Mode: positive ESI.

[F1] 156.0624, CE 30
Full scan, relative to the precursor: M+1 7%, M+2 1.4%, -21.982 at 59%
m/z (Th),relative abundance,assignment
44.9914,5,
55.0553,100,C4H7+ (loss of CH4NNaO3)
55.9335,6,
56.0506,9,C3H6N+ (loss of C2H5NaO3)
56.9660,2,
57.0580,7,
60.9871,3,
70.0689,3,
72.0813,49,C4H10N+ (loss of CHNaO3)
72.9382,11,
72.9879,11,
82.0543,3,
83.0634,4,
93.0426,4,
-> Ion C5H11NNaO3+, likely [M+Na]+ of C5H11NO3; structure open. This ion alone may not settle the call. It comes off at 1.2 min.

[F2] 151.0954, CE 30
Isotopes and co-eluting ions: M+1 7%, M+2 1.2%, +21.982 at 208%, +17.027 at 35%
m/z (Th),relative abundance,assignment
45.0341,100,C2H5O+ (loss of C4H10O3)
46.0372,6,
67.9353,5,
68.9811,5,
-> The ion is C6H15O4+. It comes off at 2.5 min.
Chance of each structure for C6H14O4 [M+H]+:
Triethylene glycol, OCCOCCOCCO, p=14%
2,4-dimethoxybutane-1,3-diol, COCC(O)C(CO)OC, p=7%
something else, p=79%

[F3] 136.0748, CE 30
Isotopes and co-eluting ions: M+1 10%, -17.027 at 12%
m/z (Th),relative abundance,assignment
55.9371,3,
65.0391,62,C5H5+ (loss of C3H5NO)
66.0421,4,
72.9371,3,
77.0399,19,C6H5+ (loss of C2H5NO)
79.0561,7,
81.9391,7,
91.0539,100,C7H7+ (loss of CH3NO)
92.0583,11,
94.0411,7,
107.0493,32,C7H7O+ (loss of CH3N)
107.1014,3,
108.0501,6,
117.0567,3,
-> The ion is C8H10NO+. It comes off at 1.7 min.

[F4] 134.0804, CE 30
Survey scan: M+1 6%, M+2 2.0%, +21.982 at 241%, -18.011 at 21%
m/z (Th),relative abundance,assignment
41.0406,10,
42.0338,55,C2H4N+ (loss of C3H8O3)
44.0497,100,C2H6N+ (loss of C3H6O3)
45.0343,99,C2H5O+ (loss of C3H7NO2)
45.0667,14,
55.0406,9,
56.0440,6,
68.0461,10,
70.0662,37,C4H8N+ (loss of CH2O2 + H2O)
72.0445,22,C3H6NO+ (loss of C2H6O2)
77.0387,6,
88.0736,11,
92.8980,24,
119.0324,18,
-> Ion C5H12NO3+, likely [M+H]+ of C5H11NO3; structure open. Likely class: Carboxylic acids and derivatives. It comes off at 1.3 min.
Chance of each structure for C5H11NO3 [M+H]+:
N,N-Bis(2-hydroxyethyl)formamide, O=CN(CCO)CCO, p=32%
something else, p=68%

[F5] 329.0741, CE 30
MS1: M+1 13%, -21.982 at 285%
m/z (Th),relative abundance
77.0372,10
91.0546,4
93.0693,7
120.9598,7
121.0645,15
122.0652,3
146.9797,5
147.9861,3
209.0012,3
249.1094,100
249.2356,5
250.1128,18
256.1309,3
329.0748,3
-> Unassigned. It comes off at 4.8 min.

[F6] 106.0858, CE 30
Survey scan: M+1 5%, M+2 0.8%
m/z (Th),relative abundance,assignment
42.0345,56,C2H4N+ (loss of C2H8O2)
42.0681,5,
43.0186,7,C2H3O+ (loss of C2H9NO)
43.0535,3,
44.0499,59,C2H6N+ (loss of C2H6O2)
45.0342,100,C2H5O+ (loss of C2H7NO)
46.0382,10,
55.0415,19,
58.0636,9,C3H8N+ (loss of CH4O2)
60.0491,7,
66.0398,5,
70.0668,22,C4H8N+ (loss of 2 H2O)
77.0351,4,
80.0485,5,
-> The ion is C4H12NO2+. It comes off at 1.1 min.

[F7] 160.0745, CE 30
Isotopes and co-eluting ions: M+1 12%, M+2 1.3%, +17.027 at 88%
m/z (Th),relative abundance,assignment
65.0389,13,C5H5+ (loss of C5H5NO)
77.0392,30,C6H5+ (loss of C4H5NO)
79.0541,14,C6H7+ (loss of C4H3NO)
89.0383,13,C7H5+ (loss of C3H5NO)
91.0553,12,C7H7+ (loss of C3H3NO)
103.0546,14,C8H7+ (loss of C2H3NO)
105.0689,27,C8H9+ (loss of C2HNO)
115.0541,100,C9H7+ (loss of CH3NO)
116.0562,27,
117.0575,62,
130.0650,21,C9H8N+ (loss of CH2O)
131.0683,16,
133.0535,25,
143.0720,15,
-> The ion is C10H10NO+. It comes off at 2.6 min.

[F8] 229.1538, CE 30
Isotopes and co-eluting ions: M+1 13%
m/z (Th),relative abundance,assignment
45.0333,3,
55.9363,3,
58.0660,18,C3H8N+ (loss of C8H13NO3)
59.0733,4,
60.0818,6,C3H10N+ (loss of C8H11NO3)
68.0505,5,C4H6N+ (loss of C7H15NO3)
70.0655,100,C4H8N+ (loss of C7H13NO3)
71.0683,7,
96.0821,8,C6H10N+ (loss of C5H11NO3)
114.0528,9,
114.0899,7,C6H12NO+ (loss of C5H9NO2)
118.0850,6,C5H12NO2+ (loss of C6H9NO)
142.0852,33,C7H12NO2+ (loss of C4H9NO)
185.0448,3,
-> The ion is C11H21N2O3+. It comes off at 1.4 min.
Chance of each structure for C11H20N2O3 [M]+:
Tmap, CC(C(=O)N1CCCC1C(=O)[O-])[N+](C)(C)C, p=30%
something else, p=70%

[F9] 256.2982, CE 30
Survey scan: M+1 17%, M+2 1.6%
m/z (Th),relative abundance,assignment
41.0393,12,C3H5+
43.0541,73,C3H7+
45.0348,7,
57.0702,100,C4H9+ (loss of C13H29N)
58.0732,9,
67.0559,4,
70.0673,4,
71.0864,45,C5H11+ (loss of C12H27N)
72.0903,9,
95.0835,5,
144.1724,5,
159.0550,5,
168.0811,4,
170.0700,4,
-> The ion is C17H38N+. Likely class: Organonitrogen compounds. It comes off at 5.9 min.

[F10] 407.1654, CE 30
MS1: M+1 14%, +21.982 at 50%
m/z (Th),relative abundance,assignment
45.0341,93,C2H5O+
46.0397,3,
87.0447,3,
89.0595,54,C4H9O2+
90.0645,3,
98.9849,11,H4O4P+
124.9996,100,C2H6O4P+
125.0905,4,
125.1218,2,
126.0047,3,
133.0855,7,C6H13O3+
169.0254,11,C4H10O5P+
-> Ion C14H32O11P+, likely [M+H]+ of C14H31O11P; structure open. Likely class: Organic phosphoric acids and derivatives. It comes off at 3.9 min.
Chance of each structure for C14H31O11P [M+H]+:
O=P(O)(O)OCCOCCOCCOCCOCCOCCOCCO (in silico), p=19%
something else, p=81%

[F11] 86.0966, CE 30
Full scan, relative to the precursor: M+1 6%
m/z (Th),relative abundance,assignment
41.0395,17,C3H5+ (loss of C2H7N)
42.0346,22,C2H4N+ (loss of C3H8)
43.0417,6,
44.0500,44,C2H6N+ (loss of C3H6)
55.9366,2,
56.0501,100,C3H6N+ (loss of C2H6)
57.0569,31,
58.0636,2,
70.0654,10,C4H8N+ (loss of CH4)
81.9384,7,
-> Ion C5H12N+, likely [M+H]+ of C5H11N; structure open. It comes off at 1.8 min.

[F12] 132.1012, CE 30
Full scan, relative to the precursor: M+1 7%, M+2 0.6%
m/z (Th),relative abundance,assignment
41.0393,83,C3H5+ (loss of C3H9NO2)
42.0404,7,
43.0544,3,
44.0502,100,C2H6N+ (loss of C4H8O2)
45.0346,9,C2H5O+ (loss of C4H9NO)
45.0513,6,
55.0549,4,C4H7+ (loss of C2H7NO2)
56.0503,26,C3H6N+ (loss of C3H8O2)
57.0580,48,
58.0654,12,C3H8N+ (loss of C3H6O2)
67.0549,2,
69.0705,39,C5H9+ (loss of CH5NO2)
70.0709,5,
86.0969,16,C5H12N+ (loss of CH2O2)
-> Ion C6H14NO2+, likely [M+H]+ of C6H13NO2; structure open. Likely class: Carboxylic acids and derivatives. It comes off at 1.8 min.
Chance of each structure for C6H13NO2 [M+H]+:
Leucine, CC(C)CC(N)C(=O)O, p=39%
Isoleucine, CCC(C)C(N)C(=O)O, p=20%
something else, p=41%

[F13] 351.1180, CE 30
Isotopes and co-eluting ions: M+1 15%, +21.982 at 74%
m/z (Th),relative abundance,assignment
45.0341,30,C2H5O+
77.0388,46,C6H5+
78.0422,5,
89.0599,6,C4H9O2+
91.0544,26,C7H7+
93.0700,58,C7H9+
94.0733,7,
98.9839,17,H4O4P+
103.0544,15,C8H7+
119.0474,6,
119.0830,6,
121.0642,100,C8H9O+
122.0683,13,
124.9994,42,C2H6O4P+
-> Ion C14H24O8P+, likely [M+H]+ of C14H23O8P; structure open. Likely class: Phenol ethers. It comes off at 4.9 min.
Chance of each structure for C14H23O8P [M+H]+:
O=P(O)(O)OCCOCCOCCOCCOc1ccccc1 (in silico), p=21%
something else, p=79%

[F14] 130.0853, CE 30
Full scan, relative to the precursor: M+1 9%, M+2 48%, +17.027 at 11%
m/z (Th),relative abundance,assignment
41.0383,7,C3H5+ (loss of C3H7NO2)
42.0349,6,C2H4N+ (loss of C4H8O2)
43.0295,23,
44.0142,11,CH2NO+ (loss of C5H10O)
44.0500,100,C2H6N+ (loss of C4H6O2)
45.0347,8,C2H5O+ (loss of C4H7NO)
55.0187,12,C3H3O+ (loss of C3H9NO)
55.0543,13,C4H7+ (loss of C2H5NO2)
56.0507,60,C3H6N+ (loss of C3H6O2)
67.0555,6,C5H7+ (loss of CH5NO2)
70.0655,19,C4H8N+ (loss of C2H4O2)
84.0806,74,C5H10N+ (loss of CH2O2)
85.0845,11,
90.9035,12,
-> Ion C6H12NO2+, likely [M+H]+ of C6H11NO2; structure open. It comes off at 1.2 min.

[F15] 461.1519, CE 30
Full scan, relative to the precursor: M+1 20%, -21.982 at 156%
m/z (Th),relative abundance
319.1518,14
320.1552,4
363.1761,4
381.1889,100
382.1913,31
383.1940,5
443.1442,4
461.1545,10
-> Unknown. It comes off at 5.1 min.

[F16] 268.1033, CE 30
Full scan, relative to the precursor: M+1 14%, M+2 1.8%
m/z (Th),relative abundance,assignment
57.0341,2,C3H5O+
119.0351,5,
136.0618,100,C5H6N5+ protonated adenine
137.0642,10,
-> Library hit: Adenosine; C10H13N5O4; [M+H]+; OC1C(CO)OC(n2cnc3c(N)ncnc32)C1O. Belongs to Purine nucleosides. It comes off at 1.8 min.

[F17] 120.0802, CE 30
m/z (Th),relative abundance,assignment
40.0183,3,
51.0240,12,C4H3+ (loss of C4H7N)
52.0193,6,C3H2N+ (loss of C5H8)
65.0395,6,C5H5+ (loss of C3H5N)
67.0296,31,
77.0393,100,C6H5+ (loss of C2H5N)
78.0426,7,
91.0546,25,C7H7+ (loss of CH3N)
94.0403,25,
102.0471,3,
103.0542,22,C8H7+ (loss of NH3)
104.0568,2,
-> The ion is C8H10N+. It comes off at 3.4 min.

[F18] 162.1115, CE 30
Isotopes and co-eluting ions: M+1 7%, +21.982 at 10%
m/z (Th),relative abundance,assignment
43.0184,100,C2H3O+ (loss of C5H13NO2)
44.0497,11,C2H6N+ (loss of C5H10O3)
45.0575,16,
55.0194,16,C3H3O+ (loss of C4H13NO2)
56.0492,15,C3H6N+ (loss of C4H10O3)
57.0344,45,C3H5O+ (loss of C4H11NO2)
58.0653,58,C3H8N+ (loss of C4H8O3)
59.0738,39,
60.0819,75,C3H10N+ (loss of C4H6O3)
85.0292,49,C4H5O2+ (loss of C3H11NO)
86.0597,24,C4H8NO+ (loss of C3H8O2)
102.0916,41,C5H12NO+ (loss of C2H4O2)
103.0403,13,C4H7O3+ (loss of C3H9N)
116.0708,40,C5H10NO2+ (loss of C2H6O)
-> The ion is C7H16NO3+. Likely class: Organonitrogen compounds. It comes off at 1.0 min.

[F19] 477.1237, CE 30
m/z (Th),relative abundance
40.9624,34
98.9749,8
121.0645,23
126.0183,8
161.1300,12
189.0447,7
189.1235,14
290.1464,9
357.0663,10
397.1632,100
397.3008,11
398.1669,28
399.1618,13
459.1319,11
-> Unassigned. It comes off at 5.1 min.

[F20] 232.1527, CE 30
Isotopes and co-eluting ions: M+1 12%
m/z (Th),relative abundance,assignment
43.0549,5,C3H7+ (loss of C8H15NO4)
57.0341,6,C3H5O+ (loss of C8H17NO3)
60.0812,5,C3H10N+ (loss of C8H12O4)
85.0287,100,C4H5O2+ (loss of C7H17NO2)
86.0320,7,
-> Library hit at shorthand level: CAR 4:0 | C11H21NO4 | [M+H]+. Branching and the place of the chain on the backbone are not determined. It comes off at 3.9 min.

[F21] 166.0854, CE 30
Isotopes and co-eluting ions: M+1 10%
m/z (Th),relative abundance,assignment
51.0240,2,
77.0392,44,C6H5+ phenyl
78.0427,3,
79.0548,13,C6H7+ (loss of C3H5NO2)
91.0546,16,C7H7+ benzyl/tropylium
93.0701,13,C7H9+ (loss of C2H3NO2)
103.0546,100,C8H7+ (loss of CH5NO2)
104.0578,13,
120.0808,42,C8H10N+ phenylalanine immonium
121.0841,7,
-> Putatively Phenylalanine (C9H11NO2, [M+H]+): NC(Cc1ccccc1)C(=O)O No standard was run, so an isomer is possible. Belongs to Carboxylic acids and derivatives. It comes off at 3.4 min.

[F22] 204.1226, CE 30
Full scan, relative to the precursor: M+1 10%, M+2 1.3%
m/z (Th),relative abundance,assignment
43.0185,5,C2H3O+ (loss of C7H15NO3)
57.0341,8,C3H5O+ (loss of C6H13NO3)
60.0813,7,C3H10N+ protonated trimethylamine
84.0808,3,C5H10N+ (loss of C4H8O4)
85.0290,100,C4H5O2+ acylcarnitine marker
86.0321,7,
-> C9H18NO4, seen as [M]+. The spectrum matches Acetylcarnitine, CC(=O)OC(CC(=O)O)C[N+](C)(C)C (MSI level 2). In shorthand, CAR 2:0. Compound class: Lipids and lipid-like molecules > Fatty Acyls. It comes off at 1.3 min.

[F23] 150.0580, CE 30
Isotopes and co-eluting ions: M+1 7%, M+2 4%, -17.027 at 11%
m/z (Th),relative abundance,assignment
44.9798,3,CHS+ (loss of C4H11NO2)
56.0503,74,C3H6N+ (loss of C2H6O2S)
57.0539,6,
61.0116,100,C2H5S+ (loss of C3H7NO2)
61.0745,5,
62.0139,6,
63.0073,6,
74.0245,7,C2H4NO2+ (loss of C3H8S)
87.0254,3,C4H7S+ (loss of CH5NO2)
-> Neutral formula C5H11NO2S ([M+H]+); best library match Methionine, SMILES CSCCC(N)C(=O)O. A positional isomer or stereoisomer could give the same spectrum. It comes off at 1.4 min.

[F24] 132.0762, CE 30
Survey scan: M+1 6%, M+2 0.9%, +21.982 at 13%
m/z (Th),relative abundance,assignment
43.0300,24,
44.0501,100,C2H6N+ (loss of C2H4N2O2)
45.0528,4,
69.0450,2,
72.0558,2,
-> Ion C4H10N3O2+, likely [M+H]+ of C4H9N3O2; structure open. Likely class: Carboxylic acids and derivatives. It comes off at 1.0 min.
Chance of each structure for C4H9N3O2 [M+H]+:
Creatine, CN(CC(=O)O)C(=N)N, p=38%
something else, p=62%

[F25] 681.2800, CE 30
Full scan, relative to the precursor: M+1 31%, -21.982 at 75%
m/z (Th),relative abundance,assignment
323.0782,5,
411.1443,4,
451.2154,3,
539.2772,14,
539.3708,2,
540.2789,7,
601.3156,58,
601.5110,2,
602.3243,14,C37H45FNO5+ (loss of HNS2)
603.3150,7,
663.2668,15,C37H44FN2O4S2+ (loss of H2O)
663.3594,3,
664.2634,5,C37H43FNO5S2+ (loss of NH3)
681.2816,100,precursor
-> C37H46FN2O5S2+ fits the precursor and fragments; [M+H]+ of C37H45FN2O5S2. Structure not assigned. It comes off at 5.4 min.

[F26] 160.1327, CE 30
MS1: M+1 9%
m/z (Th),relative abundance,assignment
41.0387,3,
43.0194,9,C2H3O+ (loss of C6H15NO)
44.0500,4,C2H6N+ (loss of C6H12O2)
45.0576,8,
55.0549,100,C4H7+ (loss of C4H11NO2)
56.0582,8,
58.0662,13,C3H8N+ (loss of C5H10O2)
59.0509,24,
60.0813,37,C3H10N+ (loss of C5H8O2)
83.0505,4,C5H7O+ (loss of C3H11NO)
101.0593,2,
-> The ion is C8H18NO2+. It comes off at 1.2 min.

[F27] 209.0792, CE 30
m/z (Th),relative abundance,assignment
45.0359,10,
51.0216,13,C4H3+ (loss of C7H10O4)
77.0392,100,C6H5+ (loss of C5H8O4)
91.0550,51,C7H7+ (loss of C4H6O4)
92.0579,10,
93.0696,11,C7H9+ (loss of C4H4O4)
103.0557,12,C8H7+ (loss of C3H6O4)
120.0555,50,
121.0643,11,C8H9O+ (loss of C3H4O3)
148.0488,41,
149.0540,10,
163.0781,27,
176.0480,20,
191.0690,16,C11H11O3+ (loss of H2O)
-> Ion C11H13O4+, likely [M+H]+ of C11H12O4; structure open. It comes off at 5.5 min.

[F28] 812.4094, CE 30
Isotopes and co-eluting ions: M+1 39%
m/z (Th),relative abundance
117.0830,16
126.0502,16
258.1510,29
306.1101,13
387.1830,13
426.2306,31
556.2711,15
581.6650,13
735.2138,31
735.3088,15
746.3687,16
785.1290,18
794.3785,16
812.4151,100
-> Not annotated. It comes off at 3.6 min.

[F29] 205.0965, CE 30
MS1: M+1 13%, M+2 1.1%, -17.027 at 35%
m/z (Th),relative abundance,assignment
91.0548,20,C7H7+ (loss of C4H6N2O2)
115.0543,25,C9H7+ (loss of C2H6N2O2)
116.0577,6,
117.0621,17,
118.0648,100,C8H8N+ (loss of C3H5NO2)
119.0684,13,
127.0543,5,C10H7+ (loss of CH6N2O2)
130.0649,12,C9H8N+ (loss of C2H5NO2)
132.0802,16,C9H10N+ (loss of C2H3NO2)
142.0645,12,C10H8N+ (loss of CH5NO2)
143.0727,25,
144.0794,14,C10H10N+ (loss of CH3NO2)
146.0605,16,C9H8NO+ (loss of C2H5NO)
170.0588,4,C11H8NO+ (loss of H2O + NH3)
-> Ion C11H13N2O2+, likely [M+H]+ of C11H12N2O2; structure open. Likely class: Indoles and derivatives. It comes off at 4.0 min.
Chance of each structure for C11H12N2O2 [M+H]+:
Tryptophan, NC(Cc1c[nH]c2ccccc12)C(=O)O, p=16%
something else, p=84%

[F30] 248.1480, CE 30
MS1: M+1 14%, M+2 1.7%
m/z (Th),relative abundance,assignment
43.0181,4,
45.0343,8,C2H5O+
57.0338,9,C3H5O+ (loss of C8H17NO4)
60.0818,14,C3H10N+ (loss of C8H12O5)
84.0432,3,
84.0798,6,C5H10N+ (loss of C6H12O5)
85.0285,100,C4H5O2+ (loss of C7H17NO3)
85.1073,5,
86.0313,5,
98.0596,5,C5H8NO+ (loss of C6H14O4)
103.0403,5,C4H7O3+ (loss of C7H15NO2)
114.9923,7,
118.0875,4,C5H12NO2+ (loss of C6H10O3)
153.0376,4,
-> CAR 4:0;O, C11H21NO5, [M+H]+; acylcarnitine by its class-specific fragments. Only the carbons, unsaturation and extra oxygens of the chain are known. It comes off at 1.5 min.

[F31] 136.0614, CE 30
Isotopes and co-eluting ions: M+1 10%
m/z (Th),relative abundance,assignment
40.0188,7,C2H2N+ (loss of C3H4N4)
52.9459,6,
55.0288,14,C2H3N2+ (loss of C3H3N3)
55.9357,8,
56.9653,6,
65.0173,16,
67.0300,28,C3H3N2+ (loss of C2H3N3)
81.9370,13,
82.0396,8,C3H4N3+ (loss of C2H2N2)
92.0251,66,C4H2N3+ (loss of CH4N2)
94.0417,13,C4H4N3+ (loss of CH2N2)
119.0356,100,C5H3N4+ (loss of NH3)
120.0365,12,
136.0603,12,
-> The ion is C5H6N5+. It comes off at 1.9 min.

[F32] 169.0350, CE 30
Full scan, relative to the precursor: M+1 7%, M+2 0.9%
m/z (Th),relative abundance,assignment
43.0294,79,
44.0131,16,CH2NO+ (loss of C4H3N3O2)
53.0152,39,
55.0299,67,C2H3N2+ (loss of C3H2N2O3)
69.0089,48,C2HN2O+ (loss of C3H4N2O2)
69.9991,6,
70.0403,100,
71.0407,8,
90.9033,16,
96.0206,70,
98.0358,18,C3H4N3O+ (loss of C2HNO2)
126.0292,12,C4H4N3O2+ (loss of HNCO)
141.0390,14,
152.0076,7,
-> Uric acid, C5H4N4O3, [M+H]+, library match (level 2). SMILES O=c1[nH]c(=O)c2[nH]c(=O)[nH]c2[nH]1. It comes off at 1.3 min.

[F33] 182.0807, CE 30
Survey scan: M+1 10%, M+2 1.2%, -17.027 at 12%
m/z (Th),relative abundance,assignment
65.0394,6,C5H5+ (loss of C4H7NO3)
77.0392,22,C6H5+ phenyl
91.0548,100,C7H7+ benzyl/tropylium
92.0578,11,
95.0494,29,C6H7O+ (loss of C3H5NO2)
96.0529,3,
107.0493,9,C7H7O+ hydroxybenzyl
119.0495,15,C8H7O+ (loss of CH5NO2)
120.0529,2,
123.0438,7,C7H7O2+ (loss of C2H5NO)
136.0756,3,C8H10NO+ tyrosine immonium
-> C9H11NO3, seen as [M+H]+. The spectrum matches Tyrosine, NC(Cc1ccc(O)cc1)C(=O)O (MSI level 2). It comes off at 1.7 min.

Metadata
Mass spectrometer: Agilent 6530 QTOF
Preparation in this study: Serum extracted with chloroform/methanol/water; aqueous phase for metabolomics, organic phase for lipidomics; reversed-phase C18, Agilent 6530 QTOF, MS-only mode with pooled QC MS/MS.
Run details: method: metabolomics, positive mode, reversed phase C18, Agilent 6530 QTOF; run type: pooled QC; material: Blood (serum); chromatography: Reversed phase; Agilent ZORBAX Eclipse Plus C18 (50 x 2.1mm,1.8um)
Data set: A multi-omic census reveals obesity-associated microRNA miR-let-7 as novel instigator of adipose mitochondrial dysfunction and of intergenerational metabolic decline.
